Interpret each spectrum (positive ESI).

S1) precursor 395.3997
81.0692 36
82.0738 36
92.9885 23
95.0858 42 C7H11+
147.1135 25
149.1261 21
151.1489 30
195.1039 24
290.2097 20
296.2418 36
296.2947 999 C19H38NO+
320.2943 234
321.3013 53
322.3109 458 C21H40NO+
323.2737 27
323.3148 101
Call: Composition C25H51N2O+; not identified further. Confidence 0.99. tR 370 s.

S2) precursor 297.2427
77.0369 81
79.0513 110
81.0689 93 C6H9+
81.0971 73
84.0923 100
91.0572 103
93.0712 86
95.0849 502 C7H11+
97.0661 64
99.0439 73 C5H7O2+
107.0852 81 C8H11+
109.0992 88
113.0619 73
119.0877 78
121.1044 108
122.1051 73
123.1194 83
139.1143 64
149.1359 95
152.1520 86
156.1768 88
158.1917 125
159.0701 81
159.1932 73
169.1612 171
181.1301 76
183.0703 73
183.1379 999 C11H19O2+
183.1700 73
184.1378 206
185.1455 73
186.2194 71
190.9621 105
214.0839 78
251.2406 291
252.2350 86
Call: Composition C18H33O3+; not identified further. Confidence 0.99. tR 380 s.

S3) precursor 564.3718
97.1029 277
107.0868 251
125.0970 859 C8H13O+
135.0822 130
143.1063 142 C8H15O2+
153.0927 327
157.0866 149 C8H13O3+
171.1033 455 C12H13N+•
175.0979 125
189.1127 552 C9H17O4+
190.1156 104
191.1065 123 C12H15O2+
199.1358 211 C14H17N+•
200.1317 109
213.1127 144 C11H17O4+
217.1459 239 C14H19NO+•
222.1509 130
227.1272 355 C12H19O4+
228.1322 121
245.1370 268 C12H21O5+
246.1425 187
249.1825 137
285.2036 125
315.1921 123
359.2428 398 C19H35O6+
360.2454 298
369.2239 450
387.2401 999 C20H35O7+
388.2431 244
401.2291 107
511.3213 270
512.3354 102 C28H48O8+•
529.3356 294 C28H49O9+
530.3351 144 C27H48NO9+
561.3413 121
562.3469 104
Call: Composition C28H54NO10+; not identified further. Confidence 0.96. tR 301 s.

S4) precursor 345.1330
81.0711 80
122.0368 104 C7H6O2+•
127.0751 82 C7H11O2+
137.0594 214 C8H9O2+
139.0777 114
147.0428 116
153.0524 104
155.0868 102
157.0695 96
165.0688 100
172.0642 80
181.0495 294 C9H9O4+
182.0567 96
183.0808 102 C13H11O+
193.1003 84 C15H13+
197.0968 82 C14H13O+
207.0769 96
207.1041 92
209.1081 110
210.0659 153
211.0755 999 C14H11O2+
212.0778 169
219.0788 106
223.0751 90 C15H11O2+
225.0914 602 C15H13O2+
231.0819 79 C17H11O+
237.0924 82 C16H13O2+
238.0918 82
245.0987 281
247.0732 88
249.0887 212
253.0836 79
255.0848 79 C12H15O6+
263.1059 210 C18H15O2+
273.0900 240 C19H13O2+
291.1016 108 C19H15O3+
Call: Likely formula C19H20O6 ([M+H]+, ion C19H21O6+). Confidence 0.91. tR 154 s.
Chance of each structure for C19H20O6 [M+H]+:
- 14% carpinontriol B, O=C1CCc2ccc(O)c(c2)-c2cc(ccc2O)CC(O)C(O)C1O
- 11% Carpinontriol A, O=C1CC(O)C(O)Cc2ccc(O)c(c2)-c2cc(ccc2O)CC1O
- 5% O=C1CC(O)Cc2ccc(O)c(c2)-c2cc(ccc2O)CC(O)C1O
- 70% not listed

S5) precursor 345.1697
95.0477 58
95.0831 46
103.0523 163
105.0704 98 C8H9+
107.0488 61 C7H7O+
115.0535 49 C9H7+
121.0672 90
122.0368 180 C7H6O2+•
125.0589 81 C7H9O2+
131.0491 135 C9H7O+
131.0795 46
133.0640 79 C9H9O+
135.0819 61
137.0597 999 C8H9O2+
137.1472 56
140.0470 66
143.1043 47
151.0757 93 C9H11O2+
162.0666 68
163.0748 187 C10H11O2+
171.1105 64
177.0912 94 C11H13O2+
181.0512 139
191.0338 60 C10H7O4+
199.0772 59
203.0977 49
205.1241 65
207.0802 67
211.0788 127
235.1108 93 C17H15O+
237.0923 67
245.0925 77
246.1022 47
249.0948 47
263.1083 60 C18H15O2+
291.1004 59
Call: Composition C20H25O5+; not identified further. Confidence 0.99. tR 179 s.
Chance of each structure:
- 11% 3,4-Divanillyltetrahydrofuran, COc1cc(CC2COCC2Cc2ccc(O)c(OC)c2)ccc1O as [M+H]+
- 6% Secoisolariciresinol, COc1cc(CC(CO)C(CO)Cc2ccc(O)c(OC)c2)ccc1O as [M+H-H2O]+
- 83% not listed

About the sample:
Source: Homo sapiens
Mass spectrometer: maXis
Preparation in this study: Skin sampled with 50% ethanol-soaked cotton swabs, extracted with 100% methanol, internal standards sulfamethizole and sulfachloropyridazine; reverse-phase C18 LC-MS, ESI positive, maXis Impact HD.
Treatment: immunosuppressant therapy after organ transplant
Time: clinic visit
Material: hand skin swab
Clinical group: transplant recipients, chronic illness
Side: Left
Method: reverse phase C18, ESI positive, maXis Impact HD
Extract: methanol 100%
Study: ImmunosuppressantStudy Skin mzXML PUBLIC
